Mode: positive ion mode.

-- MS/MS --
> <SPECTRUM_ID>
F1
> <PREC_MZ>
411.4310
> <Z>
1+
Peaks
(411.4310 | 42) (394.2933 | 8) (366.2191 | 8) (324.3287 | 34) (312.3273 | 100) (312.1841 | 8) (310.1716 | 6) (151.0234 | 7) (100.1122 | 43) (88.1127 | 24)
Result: Composition C26H55N2O+; not identified further. Retention time: 262 s.

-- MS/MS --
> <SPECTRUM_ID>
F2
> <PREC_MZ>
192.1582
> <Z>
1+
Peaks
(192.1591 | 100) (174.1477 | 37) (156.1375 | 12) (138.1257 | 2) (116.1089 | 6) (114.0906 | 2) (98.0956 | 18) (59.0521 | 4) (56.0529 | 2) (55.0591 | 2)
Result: C9H21NO3, seen as [M+H]+. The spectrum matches Triisopropanolamine, CC(O)CN(CC(C)O)CC(C)O (MSI level 2). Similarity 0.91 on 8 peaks. Retention time: 26 s.

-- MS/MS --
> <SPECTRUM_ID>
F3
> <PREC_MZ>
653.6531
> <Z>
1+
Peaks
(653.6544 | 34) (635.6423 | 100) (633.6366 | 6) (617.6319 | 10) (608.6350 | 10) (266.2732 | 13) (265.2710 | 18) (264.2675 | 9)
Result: Assigned ions: 635.6423 C41H83N2O2+, 617.6319 C41H81N2O+. C41H85N2O3+ fits the precursor and fragments; [M+H]+ of C41H84N2O3. Structure not assigned. Retention time: 533 s.

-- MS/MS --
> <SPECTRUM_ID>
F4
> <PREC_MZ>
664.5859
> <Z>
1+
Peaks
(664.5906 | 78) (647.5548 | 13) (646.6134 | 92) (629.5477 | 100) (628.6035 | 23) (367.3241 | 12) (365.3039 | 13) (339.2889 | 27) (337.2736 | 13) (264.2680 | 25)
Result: Composition C41H78NO5+; not identified further. Likely class: Glycerolipids. Retention time: 490 s.

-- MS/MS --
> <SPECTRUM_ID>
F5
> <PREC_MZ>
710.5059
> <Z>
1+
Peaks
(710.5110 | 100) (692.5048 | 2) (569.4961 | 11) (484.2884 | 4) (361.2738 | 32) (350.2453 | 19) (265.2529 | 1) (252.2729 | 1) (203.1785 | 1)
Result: Composition C40H73NO7P+; not identified further. Retention time: 377 s.

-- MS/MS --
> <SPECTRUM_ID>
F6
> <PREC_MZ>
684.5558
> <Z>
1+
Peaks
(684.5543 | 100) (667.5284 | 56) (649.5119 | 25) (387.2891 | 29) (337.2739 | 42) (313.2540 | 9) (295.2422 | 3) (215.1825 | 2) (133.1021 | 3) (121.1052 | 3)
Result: Assigned ions: 667.5284 C43H71O5+, 387.2891 C25H39O3+, 337.2739 C21H37O3+, 313.2540 C22H33O+. Composition C43H74NO5+; not identified further. Likely class: Glycerolipids. Retention time: 436 s.

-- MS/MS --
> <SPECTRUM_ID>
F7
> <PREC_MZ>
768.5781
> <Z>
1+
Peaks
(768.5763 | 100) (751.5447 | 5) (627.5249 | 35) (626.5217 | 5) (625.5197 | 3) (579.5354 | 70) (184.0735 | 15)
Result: Fragment formulas: 751.5447 C40H80O10P+, 579.5354 C37H71O4+, 184.0735 C5H15NO4P+. Composition C40H83NO10P+; not identified further. Likely class: Glycerophospholipids. Retention time: 383 s.

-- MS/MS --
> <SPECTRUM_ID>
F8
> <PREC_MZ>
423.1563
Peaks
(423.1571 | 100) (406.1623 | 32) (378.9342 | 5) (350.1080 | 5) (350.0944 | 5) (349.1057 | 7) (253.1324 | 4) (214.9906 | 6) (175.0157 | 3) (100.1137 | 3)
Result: Unassigned. Retention time: 59 s.

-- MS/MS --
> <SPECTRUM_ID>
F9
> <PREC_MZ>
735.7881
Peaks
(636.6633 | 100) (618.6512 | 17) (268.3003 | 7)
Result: Not annotated. Retention time: 557 s.

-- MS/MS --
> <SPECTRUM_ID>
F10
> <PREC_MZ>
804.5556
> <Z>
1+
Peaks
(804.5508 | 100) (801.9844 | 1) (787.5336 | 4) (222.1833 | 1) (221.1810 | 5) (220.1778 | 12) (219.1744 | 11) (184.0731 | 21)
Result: Assigned ions: 787.5336 C46H76O8P+, 219.1744 C15H23O+, 184.0731 C5H15NO4P+. Level 3: PC 38:7 | C46H78NO8P | [M+H]+. Retention time: 335 s.

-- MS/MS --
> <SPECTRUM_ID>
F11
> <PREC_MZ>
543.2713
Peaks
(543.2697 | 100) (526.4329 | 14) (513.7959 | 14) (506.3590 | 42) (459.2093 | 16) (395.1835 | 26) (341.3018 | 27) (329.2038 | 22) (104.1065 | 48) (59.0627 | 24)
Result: No confident match or formula. Retention time: 139 s.

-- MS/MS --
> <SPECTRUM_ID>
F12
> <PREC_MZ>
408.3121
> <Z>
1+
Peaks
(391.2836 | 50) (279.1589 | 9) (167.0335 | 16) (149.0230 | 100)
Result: C24H42NO4+; most likely C24H38O4 as [M+NH4]+. No structure assigned. Likely class: Benzene and substituted derivatives. Retention time: 242 s.
Candidates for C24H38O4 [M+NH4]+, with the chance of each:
- 30% Bis(2-ethylhexyl) terephthalate, CCCCC(CC)COC(=O)c1ccc(C(=O)OCC(CC)CCCC)cc1
- 5% bis(2-ethylhexyl) benzene-1,3-dicarboxylate, CCCCC(CC)COC(=O)c1cccc(C(=O)OCC(CC)CCCC)c1
- 65% none of these

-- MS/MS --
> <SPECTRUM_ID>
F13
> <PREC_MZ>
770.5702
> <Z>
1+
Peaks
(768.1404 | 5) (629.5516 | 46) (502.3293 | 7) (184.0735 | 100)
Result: Fragments: 629.5516 C41H73O4+, 502.3293 C26H49NO6P+, 184.0735 C5H15NO4P+. Composition C43H81NO8P+; not identified further. Likely class: Glycerophospholipids. Retention time: 431 s.

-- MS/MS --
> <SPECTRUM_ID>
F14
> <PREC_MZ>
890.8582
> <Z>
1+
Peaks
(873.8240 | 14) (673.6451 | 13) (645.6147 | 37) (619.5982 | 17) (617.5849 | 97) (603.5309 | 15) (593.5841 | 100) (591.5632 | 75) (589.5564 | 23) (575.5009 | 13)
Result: Composition C57H112NO5+; not identified further. Likely class: Glycerolipids. Retention time: 672 s.

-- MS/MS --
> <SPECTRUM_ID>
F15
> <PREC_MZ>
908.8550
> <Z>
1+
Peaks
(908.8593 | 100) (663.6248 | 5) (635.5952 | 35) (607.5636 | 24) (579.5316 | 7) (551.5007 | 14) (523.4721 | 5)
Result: Tentative composition C57H114NO6+. Retention time: 673 s.

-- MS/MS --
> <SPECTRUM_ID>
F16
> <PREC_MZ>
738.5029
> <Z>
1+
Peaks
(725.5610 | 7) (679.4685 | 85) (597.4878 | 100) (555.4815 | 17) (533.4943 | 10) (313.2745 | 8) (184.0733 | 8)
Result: Composition C41H73NO8P+; not identified further. Likely class: Glycerophospholipids. Retention time: 359 s.

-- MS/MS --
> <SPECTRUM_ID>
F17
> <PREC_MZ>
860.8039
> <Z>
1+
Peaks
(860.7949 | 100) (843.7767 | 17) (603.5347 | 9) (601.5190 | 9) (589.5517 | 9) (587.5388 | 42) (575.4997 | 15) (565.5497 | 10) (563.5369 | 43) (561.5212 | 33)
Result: Level 3: C55H102O5 | [M+NH4]+ | TG O-52:3 or isomer. Compound class: ether triacylglycerol. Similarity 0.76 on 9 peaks. Retention time: 646 s.

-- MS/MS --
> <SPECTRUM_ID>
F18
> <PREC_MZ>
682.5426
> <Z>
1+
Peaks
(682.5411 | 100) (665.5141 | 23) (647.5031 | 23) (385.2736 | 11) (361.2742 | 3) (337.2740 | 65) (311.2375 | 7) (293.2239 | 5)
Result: Lipid: DG 18:2_22:6 (C43H68O5, [M+NH4]+). Retention time: 425 s.

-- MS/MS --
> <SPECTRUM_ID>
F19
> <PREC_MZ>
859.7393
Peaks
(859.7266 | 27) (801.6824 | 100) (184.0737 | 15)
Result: No annotation. Retention time: 480 s.

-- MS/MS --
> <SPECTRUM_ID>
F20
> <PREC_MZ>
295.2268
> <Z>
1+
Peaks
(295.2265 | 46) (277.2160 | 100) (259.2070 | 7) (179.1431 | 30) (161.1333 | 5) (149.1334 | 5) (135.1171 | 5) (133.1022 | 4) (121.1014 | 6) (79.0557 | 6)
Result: Peaks explained: 277.2160 C18H29O2+, 259.2070 C18H27O+, 179.1431 C12H19O+, 161.1333 C12H17+, 149.1334 C11H17+, 121.1014 C9H13+. Composition C18H31O3+; not identified further. Retention time: 563 s.

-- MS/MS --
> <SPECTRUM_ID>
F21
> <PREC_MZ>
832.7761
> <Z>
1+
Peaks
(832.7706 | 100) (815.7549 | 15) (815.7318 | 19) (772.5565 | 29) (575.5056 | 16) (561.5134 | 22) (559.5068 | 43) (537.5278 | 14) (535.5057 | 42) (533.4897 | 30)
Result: Composition C53H102NO5+; not identified further. Retention time: 630 s.

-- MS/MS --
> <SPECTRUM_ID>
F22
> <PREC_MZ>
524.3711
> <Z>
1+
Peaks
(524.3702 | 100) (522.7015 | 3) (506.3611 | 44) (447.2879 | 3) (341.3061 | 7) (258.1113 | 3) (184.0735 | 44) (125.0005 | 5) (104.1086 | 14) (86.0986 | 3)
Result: LPC 18:0, C26H54NO7P, [M+H]+ (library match). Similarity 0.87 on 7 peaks. Retention time: 142 s.

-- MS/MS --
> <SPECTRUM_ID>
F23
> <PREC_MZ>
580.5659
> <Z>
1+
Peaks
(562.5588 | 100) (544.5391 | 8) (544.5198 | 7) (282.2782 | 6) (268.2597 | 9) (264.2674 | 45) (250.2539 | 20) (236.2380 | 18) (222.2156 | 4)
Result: Fragments: 562.5588 C37H72NO2+, 264.2674 C18H34N+, 250.2539 C17H32N+. Level 3: Cer 37:1;O2 | C37H73NO3 | [M+H]+. Retention time: 461 s.

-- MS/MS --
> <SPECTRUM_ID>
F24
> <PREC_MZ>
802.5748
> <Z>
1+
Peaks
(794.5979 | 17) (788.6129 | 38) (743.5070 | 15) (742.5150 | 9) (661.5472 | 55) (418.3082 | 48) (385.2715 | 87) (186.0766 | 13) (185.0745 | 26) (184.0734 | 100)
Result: Composition C47H81NO7P+; not identified further. Likely class: Glycerophospholipids. Retention time: 434 s.

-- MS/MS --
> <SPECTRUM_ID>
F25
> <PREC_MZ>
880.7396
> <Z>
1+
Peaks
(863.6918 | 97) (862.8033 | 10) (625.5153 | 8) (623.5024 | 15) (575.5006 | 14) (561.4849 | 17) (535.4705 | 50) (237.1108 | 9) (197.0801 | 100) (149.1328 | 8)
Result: Assigned ions: 623.5024 C41H67O4+, 575.5006 C37H67O4+, 561.4849 C36H65O4+, 535.4705 C34H63O4+, 237.1108 C13H17O4+, 197.0801 C10H13O4+. Lipid: TG 53:7 (C56H94O6, [M+NH4]+). Only the total of carbons and double bonds is known. Retention time: 592 s.

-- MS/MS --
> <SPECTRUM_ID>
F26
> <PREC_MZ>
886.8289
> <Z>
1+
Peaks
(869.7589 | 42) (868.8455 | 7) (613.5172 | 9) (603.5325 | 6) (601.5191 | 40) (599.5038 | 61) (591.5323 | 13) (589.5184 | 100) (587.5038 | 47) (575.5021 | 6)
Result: C57H108NO5+ fits the precursor and fragments; [M+NH4]+ of C57H104O5. Structure not assigned. Retention time: 617 s.

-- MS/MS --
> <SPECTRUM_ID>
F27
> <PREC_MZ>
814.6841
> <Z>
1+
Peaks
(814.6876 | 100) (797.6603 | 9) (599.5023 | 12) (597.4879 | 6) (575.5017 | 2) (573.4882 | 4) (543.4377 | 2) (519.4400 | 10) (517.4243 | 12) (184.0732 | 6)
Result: C51H88O6, [M+NH4]+: TG 48:5 or an isomer (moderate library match). Retention time: 566 s.

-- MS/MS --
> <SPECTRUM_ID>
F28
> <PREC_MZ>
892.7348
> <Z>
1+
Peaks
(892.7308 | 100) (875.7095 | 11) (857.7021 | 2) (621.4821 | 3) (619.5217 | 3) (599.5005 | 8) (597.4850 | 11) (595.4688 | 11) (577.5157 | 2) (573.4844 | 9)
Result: Formula only (level 4): ion C57H98NO6+; adduct uncertain. Retention time: 579 s.

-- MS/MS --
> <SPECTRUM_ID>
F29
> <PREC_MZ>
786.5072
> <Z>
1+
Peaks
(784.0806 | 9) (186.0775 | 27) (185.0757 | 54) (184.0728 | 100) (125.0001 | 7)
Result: Precursor ion composition C45H73NO8P+; no structure assigned. Retention time: 383 s.

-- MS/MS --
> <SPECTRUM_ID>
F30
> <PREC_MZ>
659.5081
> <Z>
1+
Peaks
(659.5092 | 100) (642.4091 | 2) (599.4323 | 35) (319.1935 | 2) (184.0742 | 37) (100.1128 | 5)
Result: Lipid: SM 31:2;O2 (C36H71N2O6P, [M+H]+). Retention time: 245 s.

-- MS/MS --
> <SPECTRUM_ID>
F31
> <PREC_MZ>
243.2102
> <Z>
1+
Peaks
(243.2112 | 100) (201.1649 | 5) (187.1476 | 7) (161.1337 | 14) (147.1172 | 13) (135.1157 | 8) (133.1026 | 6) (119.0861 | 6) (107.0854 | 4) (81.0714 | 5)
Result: Fragment formulas: 161.1337 C12H17+, 147.1172 C11H15+, 135.1157 C10H15+. Composition C18H27+; not identified further. Retention time: 652 s.

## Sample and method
Organism: Homo sapiens
Method: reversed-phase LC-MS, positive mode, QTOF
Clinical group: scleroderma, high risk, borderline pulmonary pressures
Treatment: peak exercise
Material: plasma
Project: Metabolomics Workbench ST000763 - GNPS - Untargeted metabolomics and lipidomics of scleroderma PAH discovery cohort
